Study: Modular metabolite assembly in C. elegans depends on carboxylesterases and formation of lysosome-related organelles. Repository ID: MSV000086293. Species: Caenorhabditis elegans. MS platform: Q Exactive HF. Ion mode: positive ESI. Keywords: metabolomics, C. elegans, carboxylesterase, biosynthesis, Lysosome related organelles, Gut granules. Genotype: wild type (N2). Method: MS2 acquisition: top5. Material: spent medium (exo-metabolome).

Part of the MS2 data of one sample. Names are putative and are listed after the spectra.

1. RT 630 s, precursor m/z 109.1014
strong (>30%): 109.101 [C8H13+ (precursor)] 67.055 [C5H7+ (C3H6 lost)] 81.070 [C6H9+ (C2H4 lost)]
medium (5-30%): 55.055 [C4H7+ (C4H6 lost)] 67.936 79.055 [C6H7+ (C2H6 lost)] 87.005
weak (<5%): 86.007
2. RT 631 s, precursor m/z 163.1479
strong (>30%): 163.148 [C12H19+ (precursor)] 107.086 [C8H11+ (C4H8 lost)]
medium (5-30%): 121.101 [C9H13+ (C3H6 lost)] 81.070 [C6H9+ (C6H10 lost)] 93.070 [C7H9+ (C5H10 lost)] 95.086 [C7H11+ (C5H8 lost)] 135.117 [C10H15+ (C2H4 lost)] 69.070 [C5H9+ (C7H10 lost)]
weak (<5%): 83.086 [C6H11+ (C6H8 lost)] 79.055 [C6H7+ (C6H12 lost)] 67.055 [C5H7+ (C7H12 lost)] 55.055 [C4H7+]
3. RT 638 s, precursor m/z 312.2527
strong (>30%): 62.061 [C2H8NO+]
medium (5-30%): 268.209 88.040 [C3H6NO2+] 254.212 [C15H28NO2+ (C3H6O lost)] 69.071 [C5H9+] 294.240 109.102 [C8H13+] 67.055 [C5H7+] 240.196 [C14H26NO2+ (C4H8O lost)] 95.086 [C7H11+] 135.117 [C10H15+] 55.055 [C4H7+] 84.081 [C5H10N+] 86.097 [C5H12N+] 81.071 [C6H9+] 86.060 [C4H8NO+] 232.882 68.082 123.117 [C9H15+] 281.045 70.029 [C3H4NO+] 54.909
4. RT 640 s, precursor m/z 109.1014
strong (>30%): 109.102 [C8H13+ (precursor)] 67.055 [C5H7+ (C3H6 lost)] 81.070 [C6H9+ (C2H4 lost)]
medium (5-30%): 55.055 [C4H7+ (C4H6 lost)] 79.055 [C6H7+ (C2H6 lost)] 67.936 86.007
weak (<5%): 87.005 107.086
5. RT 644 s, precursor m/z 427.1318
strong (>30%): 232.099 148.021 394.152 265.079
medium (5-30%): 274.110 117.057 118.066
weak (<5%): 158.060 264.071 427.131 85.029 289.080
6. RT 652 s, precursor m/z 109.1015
strong (>30%): 109.102 [C8H13+ (precursor)] 67.055 [C5H7+ (C3H6 lost)] 81.070 [C6H9+ (C2H4 lost)]
medium (5-30%): 55.055 [C4H7+ (C4H6 lost)] 67.936 87.005 86.007 79.055 [C6H7+ (C2H6 lost)]
weak (<5%): 107.086 69.071 [C5H9+ (C3H4 lost)]
7. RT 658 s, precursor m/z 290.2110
strong (>30%): 62.061 [C2H8NO+] 187.148 [C14H19+] 229.159 [C16H21O+ (C2H7NO lost)]
medium (5-30%): 145.101 [C11H13+] 290.210 [C18H28NO2+ (precursor)] 211.149 [C16H19+ (C2H9NO2 lost)] 131.086 [C10H11+] 135.081 [C9H11O+] 95.086 [C7H11+] 105.070 [C8H9+] 81.070 [C6H9+] 133.101 [C10H13+] 201.165 [C15H21+ (C3H7NO2 lost)] 169.101 119.086 [C9H11+] 241.063 86.097 [C5H12N+] 93.070 [C7H9+] 185.132 [C14H17+] 130.086 [C6H12NO2+]
8. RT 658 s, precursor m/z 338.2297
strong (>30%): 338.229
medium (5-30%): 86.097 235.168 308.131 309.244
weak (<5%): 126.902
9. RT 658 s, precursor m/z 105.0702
strong (>30%): 105.070 [C8H9+ (precursor)]
medium (5-30%): 79.055 [C6H7+ (C2H2 lost)] 53.039 [C4H5+ (C4H4 lost)] 95.050 103.055
10. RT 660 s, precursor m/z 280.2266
strong (>30%): 62.061 [C2H8NO+]
medium (5-30%): 201.164 [C15H21+ (C2H9NO2 lost)] 135.117 [C10H15+] 219.175 [C15H23O+ (C2H7NO lost)] 121.101 [C9H13+] 81.070 [C6H9+] 109.101 [C8H13+] 95.086 [C7H11+] 93.070 [C7H9+] 67.055 [C5H7+] 177.164 [C13H21+] 123.117 [C9H15+] 107.086 [C8H11+]
weak (<5%): 159.117 262.198 191.180 [C14H23+ (C3H7NO2 lost)]
11. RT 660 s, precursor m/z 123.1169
strong (>30%): 81.070 [C6H9+ (C3H6 lost)] 123.117 [C9H15+ (precursor)] 67.055 [C5H7+ (C4H8 lost)]
medium (5-30%): 95.086 [C7H11+ (C2H4 lost)] 79.055 [C6H7+ (C3H8 lost)] 72.938
weak (<5%): 57.071 [C4H9+ (C5H6 lost)]
12. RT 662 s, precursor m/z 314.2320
strong (>30%): 85.029 [C4H5O2+]
medium (5-30%): 255.159 314.235 [C17H32NO4+ (precursor)] 153.128 [C10H17O+] 211.149 [C16H19+] 60.081 [C3H10N+] 171.138 [C10H19O2+] 69.071 [C5H9+] 62.061 [C2H8NO+]
13. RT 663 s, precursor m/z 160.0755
strong (>30%): 160.076 [C10H10NO+ (precursor)]
medium (5-30%): 118.065 [C8H8N+ (C2H2O lost)] 132.081 [C9H10N+ (CO lost)]
weak (<5%): 142.065 [C10H8N+ (H2O lost)] 117.057 [C8H7N+•] 130.065 [C9H8N+ indolylmethyl (quinolinium)] 115.055 [C9H7+ (CH3NO lost)] 131.073
14. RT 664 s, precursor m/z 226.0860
strong (>30%): 226.086 [C14H12NO2+ (precursor)] 198.091 [C13H12NO+ (CO lost)]
medium (5-30%): 156.081 [C11H10N+ (C3H2O2 lost)] 170.096 [C12H12N+ (C2O2 lost)] 144.044 [C9H6NO+ (C5H6O lost)] 184.076 [C12H10NO+ (C2H2O lost)] 180.081 [C13H10N+ (CH2O2 lost)] 172.076 [C11H10NO+ (C3H2O lost)] 168.081 [C12H10N+ (C2H2O2 lost)] 130.065 [C9H8N+ (C5H4O2 lost)] 208.076 [C14H10NO+ (H2O lost)] 183.068 [C12H9NO+•] 118.065 [C8H8N+] 117.058 [C8H7N+•]
weak (<5%): 55.019 [C3H3O+] 182.191 81.034 [C5H5O+] 196.076 [C13H10NO+ (CH2O lost)] 155.073 109.029 [C6H5O2+]
15. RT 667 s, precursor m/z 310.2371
strong (>30%): 62.061 [C2H8NO+]
medium (5-30%): 292.227 [C18H30NO2+ (H2O lost)] 95.086 [C7H11+] 81.070 [C6H9+] 147.117 [C11H15+] 93.070 [C7H9+] 133.101 [C10H13+] 189.163 [C14H21+] 119.086 [C9H11+] 107.086 [C8H11+] 310.236 [C18H32NO3+ (precursor)] 213.164 [C16H21+ (C2H11NO3 lost)] 121.101 [C9H13+] 99.081 [C6H11O+] 231.174 135.117 [C10H15+] 171.117 135.080 [C9H11O+] 105.070 [C8H9+] 149.096 [C10H13O+] 91.055 [C7H7+]
weak (<5%): 67.055 [C5H7+] 109.101 [C8H13+] 145.101 [C11H13+] 131.085 [C10H11+] 157.101 [C12H13+] 79.055 [C6H7+]
16. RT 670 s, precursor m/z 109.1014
strong (>30%): 109.102 [C8H13+ (precursor)] 67.055 [C5H7+ (C3H6 lost)] 81.070 [C6H9+ (C2H4 lost)]
medium (5-30%): 79.055 [C6H7+ (C2H6 lost)] 67.936 55.055 [C4H7+ (C4H6 lost)]
weak (<5%): 86.007 69.071 [C5H9+ (C3H4 lost)]
17. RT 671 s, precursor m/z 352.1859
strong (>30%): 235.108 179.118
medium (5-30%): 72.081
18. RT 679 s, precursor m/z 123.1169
strong (>30%): 81.070 [C6H9+ (C3H6 lost)] 123.117 [C9H15+ (precursor)]
medium (5-30%): 95.086 [C7H11+ (C2H4 lost)] 67.055 [C5H7+ (C4H8 lost)] 72.938 100.025 95.049 82.014 90.948 79.055 [C6H7+ (C3H8 lost)] 57.071 [C4H9+ (C5H6 lost)]
19. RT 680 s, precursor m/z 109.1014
strong (>30%): 109.101 [C8H13+ (precursor)] 67.055 [C5H7+ (C3H6 lost)] 81.070 [C6H9+ (C2H4 lost)]
medium (5-30%): 55.055 [C4H7+ (C4H6 lost)] 79.055 [C6H7+ (C2H6 lost)] 87.005 67.935
weak (<5%): 86.007 107.086 69.071 [C5H9+ (C3H4 lost)]
20. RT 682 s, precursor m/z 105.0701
strong (>30%): 105.070 [C8H9+ (precursor)]
medium (5-30%): 79.055 [C6H7+ (C2H2 lost)] 103.054 95.050 53.039 [C4H5+ (C4H4 lost)]

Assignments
1 (109.1014): The ion is C8H13+. (p = 1.00)
2 (163.1479): The ion is C12H19+. (p = 1.00)
3 (312.2527): The ion is C18H34NO3+. (p = 0.97)
4 (109.1014): The ion is C8H13+. Possibly formed in the source.
5 (427.1318): Unknown.
6 (109.1015): The ion is C8H13+. Possibly formed in the source.
7 (290.2110): The ion is C18H28NO2+.
8 (338.2297): Unknown.
9 (105.0702): The ion is C8H9+. Possibly formed in the source. (p = 1.00)
10 (280.2266): NAE 15:3, C17H29NO2, [M+H]+; N-acylethanolamine by its class-specific fragments. The chain is known only by its carbons and double bonds.
11 (123.1169): The ion is C9H15+. (p = 1.00)
12 (314.2320): CAR 10:1, C17H31NO4, [M+H]+; acylcarnitine by its class-specific fragments. The chain is known only by its carbons and double bonds.
13 (160.0755): Neutral formula C10H9NO ([M+H]+); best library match Indole-3-acetaldehyde, SMILES O=CCc1c[nH]c2ccccc12.
14 (226.0860): Formula only (level 4): ion C14H12NO2+; adduct uncertain.
15 (310.2371): The ion is C18H32NO3+.
16 (109.1014): The ion is C8H13+. (p = 1.00)
17 (352.1859): Not annotated.
18 (123.1169): The ion is C9H15+.
19 (109.1014): The ion is C8H13+. (p = 1.00)
20 (105.0701): The ion is C8H9+. (p = 1.00)
